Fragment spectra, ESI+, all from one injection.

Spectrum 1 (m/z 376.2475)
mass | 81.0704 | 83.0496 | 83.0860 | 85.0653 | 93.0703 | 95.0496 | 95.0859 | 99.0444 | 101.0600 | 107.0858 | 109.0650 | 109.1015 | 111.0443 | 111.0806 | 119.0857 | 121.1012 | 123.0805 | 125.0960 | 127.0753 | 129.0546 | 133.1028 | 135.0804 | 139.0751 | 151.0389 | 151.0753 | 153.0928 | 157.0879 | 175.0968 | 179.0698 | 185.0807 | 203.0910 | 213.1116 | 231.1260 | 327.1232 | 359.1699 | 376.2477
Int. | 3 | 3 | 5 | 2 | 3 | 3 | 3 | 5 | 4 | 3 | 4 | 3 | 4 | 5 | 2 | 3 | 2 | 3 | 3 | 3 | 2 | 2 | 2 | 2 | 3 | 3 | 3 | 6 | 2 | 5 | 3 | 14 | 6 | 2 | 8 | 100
assignment | C6H9+ | C5H7O+ | C6H11+ | C5H9O+ | C7H9+ | C6H7O+ | C7H11+ | C5H7O2+ | C5H9O2+ | C8H11+ | C7H9O+ | C8H13+ | C6H7O2+ | C7H11O+ | C9H11+ | C9H13+ | C8H11O+ | C8H13O+ | C7H11O2+ | C6H9O3+ | - | C9H11O+ | C8H11O2+ | C8H7O3+ | C9H11O2+ | - | C11H11N+• | C8H15O4+ | C10H11O3+ | C9H13O4+ | - | C11H17O4+ | C14H17NO2+• | - | - | C22H34NO4+ precursor
Assignment: Ion formula C22H34NO4+; adduct and structure open. Estimated probability 1.00. It comes off at 3.2 min.

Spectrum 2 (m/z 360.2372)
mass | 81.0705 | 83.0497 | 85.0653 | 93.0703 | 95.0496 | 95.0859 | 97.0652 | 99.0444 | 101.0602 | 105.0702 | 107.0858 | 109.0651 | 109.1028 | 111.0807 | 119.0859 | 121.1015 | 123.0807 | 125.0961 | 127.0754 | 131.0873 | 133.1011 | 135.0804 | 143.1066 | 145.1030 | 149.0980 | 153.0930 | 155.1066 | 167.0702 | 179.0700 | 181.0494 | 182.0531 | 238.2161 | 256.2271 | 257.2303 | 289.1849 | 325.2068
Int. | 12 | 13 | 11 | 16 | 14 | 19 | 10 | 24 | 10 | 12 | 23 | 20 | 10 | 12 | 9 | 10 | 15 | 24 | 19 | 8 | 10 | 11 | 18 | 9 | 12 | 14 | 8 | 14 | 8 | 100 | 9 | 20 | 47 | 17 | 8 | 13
assignment | C6H9+ | C5H7O+ | C5H9O+ | C7H9+ | C6H7O+ | C7H11+ | C6H9O+ | C5H7O2+ | C5H9O2+ | C8H9+ | C8H11+ | C7H9O+ | - | C7H11O+ | C9H11+ | C9H13+ | C8H11O+ | C8H13O+ | C7H11O2+ | - | C10H13+ | C9H11O+ | C8H15O2+ | - | - | - | C9H15O2+ | C9H11O3+ | C10H11O3+ | C9H9O4+ | - | C15H28NO+ | C15H30NO2+ | - | - | -
Assignment: Ion formula C18H34NO6+; adduct and structure open. Estimated probability 0.95. It comes off at 3.2 min.

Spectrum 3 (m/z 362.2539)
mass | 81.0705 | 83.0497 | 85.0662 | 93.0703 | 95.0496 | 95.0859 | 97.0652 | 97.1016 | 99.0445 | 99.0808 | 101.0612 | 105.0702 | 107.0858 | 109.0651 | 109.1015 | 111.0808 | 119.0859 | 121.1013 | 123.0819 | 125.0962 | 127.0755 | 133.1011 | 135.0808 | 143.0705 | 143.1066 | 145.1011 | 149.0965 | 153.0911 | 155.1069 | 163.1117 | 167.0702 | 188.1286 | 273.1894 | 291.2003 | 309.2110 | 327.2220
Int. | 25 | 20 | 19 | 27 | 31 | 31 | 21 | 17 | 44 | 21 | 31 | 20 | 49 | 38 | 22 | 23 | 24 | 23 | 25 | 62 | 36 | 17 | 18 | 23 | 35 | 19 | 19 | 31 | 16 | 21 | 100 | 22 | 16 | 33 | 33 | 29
assignment | C6H9+ | C5H7O+ | - | C7H9+ | C6H7O+ | C7H11+ | C6H9O+ | C7H13+ | C5H7O2+ | C6H11O+ | - | C8H9+ | C8H11+ | C7H9O+ | C8H13+ | C7H11O+ | C9H11+ | C9H13+ | - | C8H13O+ | C7H11O2+ | C10H13+ | C9H11O+ | C7H11O3+ | C8H15O2+ | C11H13+ | C10H13O+ | C9H13O2+ | C9H15O2+ | C11H15O+ | C9H11O3+ | C9H18NO3+ | - | - | - | -
Assignment: Ion formula C18H36NO6+; adduct and structure open. Estimated probability 1.00. It comes off at 3.1 min.

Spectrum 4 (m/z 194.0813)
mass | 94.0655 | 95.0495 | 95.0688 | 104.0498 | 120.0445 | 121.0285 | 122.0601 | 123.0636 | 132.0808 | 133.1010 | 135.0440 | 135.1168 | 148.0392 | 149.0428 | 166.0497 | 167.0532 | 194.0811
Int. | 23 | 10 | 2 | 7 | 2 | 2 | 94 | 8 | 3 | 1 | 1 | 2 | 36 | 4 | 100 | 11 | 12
assignment | C6H8N+ | C6H7O+ loss of C4H5NO2 | - | C7H6N+ loss of C3H6O3 | - | - | C7H8NO+ loss of C3H4O2 | - | - | - | - | - | C8H6NO2+ loss of C2H6O | - | C8H8NO3+ loss of C2H4 | - | C10H12NO3+ precursor
Assignment: Ion C10H12NO3+, likely [M+H]+ of C10H11NO3; structure open. Class: Benzene and substituted derivatives. Estimated probability 0.92. It comes off at 3.2 min.

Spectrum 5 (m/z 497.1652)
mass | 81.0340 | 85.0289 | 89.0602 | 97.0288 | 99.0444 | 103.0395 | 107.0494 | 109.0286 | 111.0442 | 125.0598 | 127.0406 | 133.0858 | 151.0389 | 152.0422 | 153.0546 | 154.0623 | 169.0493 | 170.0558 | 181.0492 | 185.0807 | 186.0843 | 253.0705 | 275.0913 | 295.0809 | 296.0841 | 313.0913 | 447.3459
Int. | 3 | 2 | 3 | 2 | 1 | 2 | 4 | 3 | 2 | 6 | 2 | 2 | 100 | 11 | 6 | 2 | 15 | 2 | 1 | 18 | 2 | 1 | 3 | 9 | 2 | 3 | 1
assignment | - | - | - | - | - | - | - | - | - | C7H9O2+ | - | - | C8H7O3+ | - | C8H9O3+ | - | C8H9O4+ | - | - | C9H13O4+ | - | - | - | C14H15O7+ | - | - | -
Assignment: Ion formula C23H29O12+; adduct and structure open. Class: Tannins. Estimated probability 1.00. It comes off at 3.0 min.

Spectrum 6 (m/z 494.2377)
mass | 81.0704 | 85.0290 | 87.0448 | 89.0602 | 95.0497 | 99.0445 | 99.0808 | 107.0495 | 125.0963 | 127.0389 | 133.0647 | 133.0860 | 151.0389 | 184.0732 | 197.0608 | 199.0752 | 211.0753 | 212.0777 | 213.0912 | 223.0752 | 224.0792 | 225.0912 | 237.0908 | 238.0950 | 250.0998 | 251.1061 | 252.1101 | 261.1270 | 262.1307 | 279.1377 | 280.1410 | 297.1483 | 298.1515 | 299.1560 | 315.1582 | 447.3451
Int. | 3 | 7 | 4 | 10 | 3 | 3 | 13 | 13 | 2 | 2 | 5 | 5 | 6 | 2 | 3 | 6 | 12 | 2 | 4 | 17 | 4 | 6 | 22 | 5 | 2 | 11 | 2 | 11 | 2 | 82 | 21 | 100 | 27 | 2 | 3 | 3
assignment | - | C4H5O2+ | - | C4H9O2+ | - | - | C6H11O+ | C7H7O+ | - | - | C9H9O+ | C6H13O3+ | C8H7O3+ | - | - | C13H11O2+ | C14H11O2+ | - | C14H13O2+ | C15H11O2+ | - | C15H13O2+ | C16H13O2+ | - | - | C17H15O2+ | - | C19H17O+ | - | - | - | C19H21O3+ | - | - | - | -
Assignment: Ion C25H36NO9+, likely [M+NH4]+ of C25H32O9; structure open. Estimated probability 1.00. It comes off at 3.0 min.

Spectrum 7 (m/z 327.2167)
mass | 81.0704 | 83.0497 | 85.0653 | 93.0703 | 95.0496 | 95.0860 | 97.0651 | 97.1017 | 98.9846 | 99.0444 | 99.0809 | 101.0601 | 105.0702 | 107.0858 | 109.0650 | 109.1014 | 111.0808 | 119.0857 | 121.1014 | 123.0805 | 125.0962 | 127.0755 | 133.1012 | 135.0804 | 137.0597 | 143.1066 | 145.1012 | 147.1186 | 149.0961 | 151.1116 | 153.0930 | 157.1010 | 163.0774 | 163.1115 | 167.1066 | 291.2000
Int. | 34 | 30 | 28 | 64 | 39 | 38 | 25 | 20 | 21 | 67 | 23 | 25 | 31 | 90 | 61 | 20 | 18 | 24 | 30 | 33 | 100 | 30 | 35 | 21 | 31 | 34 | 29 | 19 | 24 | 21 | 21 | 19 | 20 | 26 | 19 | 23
assignment | C6H9+ | C5H7O+ | C5H9O+ | C7H9+ | C6H7O+ | C7H11+ | C6H9O+ | C7H13+ | - | - | - | C5H9O2+ | C8H9+ | C8H11+ | C7H9O+ | C8H13+ | C7H11O+ | C9H11+ | C9H13+ | C8H11O+ | C8H13O+ | C7H11O2+ | C10H13+ | C9H11O+ | - | C8H15O2+ | C11H13+ | - | C10H13O+ | C10H15O+ | - | C12H13+ | - | C11H15O+ | C10H15O2+ | -
Assignment: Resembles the [M+H-H2O]+ spectrum of FA 18:3;O2 (m/z 293.2111); the precursor differs by +H2O2. That gives C18H31O5+. The formula is firmer than the structure. It comes off at 3.0 min.

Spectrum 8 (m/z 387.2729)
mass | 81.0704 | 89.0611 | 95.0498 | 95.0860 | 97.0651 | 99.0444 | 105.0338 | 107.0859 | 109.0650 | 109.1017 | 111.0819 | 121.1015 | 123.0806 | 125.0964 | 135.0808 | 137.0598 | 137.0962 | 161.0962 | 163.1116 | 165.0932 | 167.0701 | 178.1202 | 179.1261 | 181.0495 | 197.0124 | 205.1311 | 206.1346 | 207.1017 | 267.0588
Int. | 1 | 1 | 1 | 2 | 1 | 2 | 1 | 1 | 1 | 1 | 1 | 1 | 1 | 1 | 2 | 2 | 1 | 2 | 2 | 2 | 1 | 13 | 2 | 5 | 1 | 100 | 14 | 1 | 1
assignment | - | - | - | - | - | - | - | - | - | - | - | - | - | - | - | - | - | - | - | - | - | C9H17NNaO+ | - | - | - | C10H18N2NaO+ | - | - | -
Assignment: Ion formula C20H36N4NaO2+; adduct and structure open. Estimated probability 0.98. It comes off at 3.0 min.

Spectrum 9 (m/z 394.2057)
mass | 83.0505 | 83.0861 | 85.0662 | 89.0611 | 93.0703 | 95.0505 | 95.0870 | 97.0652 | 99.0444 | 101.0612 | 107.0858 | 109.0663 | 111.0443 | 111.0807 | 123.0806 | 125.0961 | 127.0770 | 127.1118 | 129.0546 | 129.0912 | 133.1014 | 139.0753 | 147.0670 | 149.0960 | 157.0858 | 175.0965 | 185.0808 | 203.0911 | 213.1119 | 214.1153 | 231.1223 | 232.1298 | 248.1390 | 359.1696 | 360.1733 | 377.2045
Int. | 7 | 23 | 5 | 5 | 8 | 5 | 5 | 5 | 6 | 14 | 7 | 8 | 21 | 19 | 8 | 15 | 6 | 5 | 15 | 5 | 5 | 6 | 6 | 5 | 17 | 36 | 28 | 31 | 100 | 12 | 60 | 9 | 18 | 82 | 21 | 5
assignment | - | C6H11+ | - | - | C7H9+ | - | - | C6H9O+ | C5H7O2+ | - | C8H11+ | - | C6H7O2+ | C7H11O+ | C8H11O+ | C8H13O+ | - | C8H15O+ | C6H9O3+ | C7H13O2+ | C10H13+ | C8H11O2+ | - | C10H13O+ | C8H13O3+ | C8H15O4+ | C9H13O4+ | C9H15O5+ | C11H17O4+ | - | C11H19O5+ | - | - | C17H27O8+ loss of H2O + NH3 | - | -
Assignment: Ion C17H32NO9+, likely [M+NH4]+ of C17H28O9; structure open. Estimated probability 0.98. It comes off at 3.1 min.

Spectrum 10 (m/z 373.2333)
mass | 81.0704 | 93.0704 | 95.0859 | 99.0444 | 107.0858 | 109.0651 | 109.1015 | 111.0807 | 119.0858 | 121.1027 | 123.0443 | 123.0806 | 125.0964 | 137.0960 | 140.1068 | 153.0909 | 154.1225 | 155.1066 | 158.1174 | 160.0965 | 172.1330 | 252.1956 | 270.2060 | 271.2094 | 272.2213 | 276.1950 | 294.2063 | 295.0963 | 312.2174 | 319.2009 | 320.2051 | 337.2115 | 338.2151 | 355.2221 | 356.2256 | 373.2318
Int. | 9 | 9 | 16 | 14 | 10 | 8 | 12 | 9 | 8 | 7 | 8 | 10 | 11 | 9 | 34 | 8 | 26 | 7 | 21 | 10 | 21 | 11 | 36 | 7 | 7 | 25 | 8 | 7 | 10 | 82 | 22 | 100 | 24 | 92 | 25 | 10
assignment | C6H9+ | C7H9+ | C7H11+ | C5H7O2+ | C8H11+ | C7H9O+ | C8H13+ | C7H11O+ | C9H11+ | - | C7H7O2+ | C8H11O+ | C8H13O+ | C9H13O+ | C8H14NO+ | C9H13O2+ | C9H16NO+ | C9H15O2+ | C8H16NO2+ | C7H14NO3+ | C9H18NO2+ | C15H26NO2+ | C15H28NO3+ | - | - | - | C17H28NO3+ loss of CH5NO3 | - | C17H30NO4+ loss of CH3NO2 | C18H27N2O3+ loss of 3 H2O | - | C18H29N2O4+ loss of 2 H2O | - | C18H31N2O5+ loss of H2O | - | C18H33N2O6+ precursor
Assignment: C18H33N2O6+ fits the precursor and fragments; [M+H]+ of C18H32N2O6. Structure not assigned. It comes off at 3.2 min.

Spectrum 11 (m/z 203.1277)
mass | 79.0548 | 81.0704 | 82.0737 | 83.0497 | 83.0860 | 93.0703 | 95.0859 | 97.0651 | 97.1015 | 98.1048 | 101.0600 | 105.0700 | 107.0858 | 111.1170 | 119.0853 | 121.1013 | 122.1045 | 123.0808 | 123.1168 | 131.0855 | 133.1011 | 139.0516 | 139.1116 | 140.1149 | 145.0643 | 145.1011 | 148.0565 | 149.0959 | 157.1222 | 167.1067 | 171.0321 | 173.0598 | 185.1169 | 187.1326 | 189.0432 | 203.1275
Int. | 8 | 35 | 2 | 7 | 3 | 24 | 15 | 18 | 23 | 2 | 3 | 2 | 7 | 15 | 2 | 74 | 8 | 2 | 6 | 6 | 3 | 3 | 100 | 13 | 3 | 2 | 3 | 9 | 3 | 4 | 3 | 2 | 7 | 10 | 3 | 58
assignment | C6H7+ | C6H9+ | - | C5H7O+ | - | C7H9+ | C7H11+ | C6H9O+ | C7H13+ | - | - | - | C8H11+ loss of C2H8O4 | C8H15+ loss of C2H4O4 | - | C9H13+ loss of CH6O4 | - | - | C9H15+ loss of CH4O4 | C10H11+ loss of H8O4 | - | - | C9H15O+ loss of CH2O2 + H2O | - | - | - | - | C10H13O+ loss of 3 H2O | - | - | - | - | C10H17O3+ loss of H2O | - | - | C10H19O4+ precursor
Assignment: Ion C10H19O4+, likely [M+H]+ of C10H18O4; structure open. Class: Fatty Acyls. Estimated probability 0.96. It comes off at 3.3 min.
Candidates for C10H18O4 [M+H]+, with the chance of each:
- Sebacic acid, O=C(O)CCCCCCCCC(=O)O 0.50
- not listed 0.50

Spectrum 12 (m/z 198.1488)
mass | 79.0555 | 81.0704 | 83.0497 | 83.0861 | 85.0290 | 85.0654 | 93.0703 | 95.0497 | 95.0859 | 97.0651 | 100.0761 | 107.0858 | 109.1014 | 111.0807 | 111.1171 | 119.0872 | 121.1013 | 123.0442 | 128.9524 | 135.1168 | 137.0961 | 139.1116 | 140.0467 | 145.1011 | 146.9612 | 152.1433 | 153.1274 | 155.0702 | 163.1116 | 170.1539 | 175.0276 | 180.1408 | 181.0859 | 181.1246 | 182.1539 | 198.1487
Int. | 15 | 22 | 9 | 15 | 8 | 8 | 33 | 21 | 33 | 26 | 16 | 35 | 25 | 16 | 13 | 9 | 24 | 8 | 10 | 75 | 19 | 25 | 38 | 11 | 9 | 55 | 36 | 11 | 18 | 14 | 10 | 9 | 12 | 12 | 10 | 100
assignment | - | C6H9+ | C5H7O+ | C6H11+ | C4H5O2+ | C5H9O+ | C7H9+ | C6H7O+ | C7H11+ | C6H9O+ | C5H10NO+ loss of C6H10O | C8H11+ loss of C3H9NO2 | C8H13+ loss of C3H7NO2 | C7H11O+ loss of C4H9NO | C8H15+ loss of C3H5NO2 | - | C9H13+ loss of C2H7NO2 | - | - | C10H15+ loss of CH5NO2 | C9H13O+ loss of C2H7NO | C9H15O+ loss of C2H5NO | - | C11H13+ loss of 2 H2O + NH3 | - | C10H18N+ loss of CH2O2 | C10H17O+ loss of CH3NO | - | C11H15O+ loss of H2O + NH3 | C10H20NO+ loss of CO | - | - | - | - | - | C11H20NO2+ precursor
Assignment: Ion formula C11H20NO2+; adduct and structure open. Estimated probability 0.98. It comes off at 3.1 min.
Candidates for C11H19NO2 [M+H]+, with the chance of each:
- azacyclododecane-2,12-dione, O=C1CCCCCCCCCC(=O)N1 0.11
- not listed 0.89

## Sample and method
Source given for the study: Bike
Acquired on: Q Exactive
Study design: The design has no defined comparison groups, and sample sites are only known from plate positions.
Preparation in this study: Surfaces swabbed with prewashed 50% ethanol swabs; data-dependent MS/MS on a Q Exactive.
This injection: extract: 50% ethanol swab; material: swab of bike, helmet or lock surface; setting: bike and helmet surfaces
Project: Wide MS Course Human Habitat Group 1
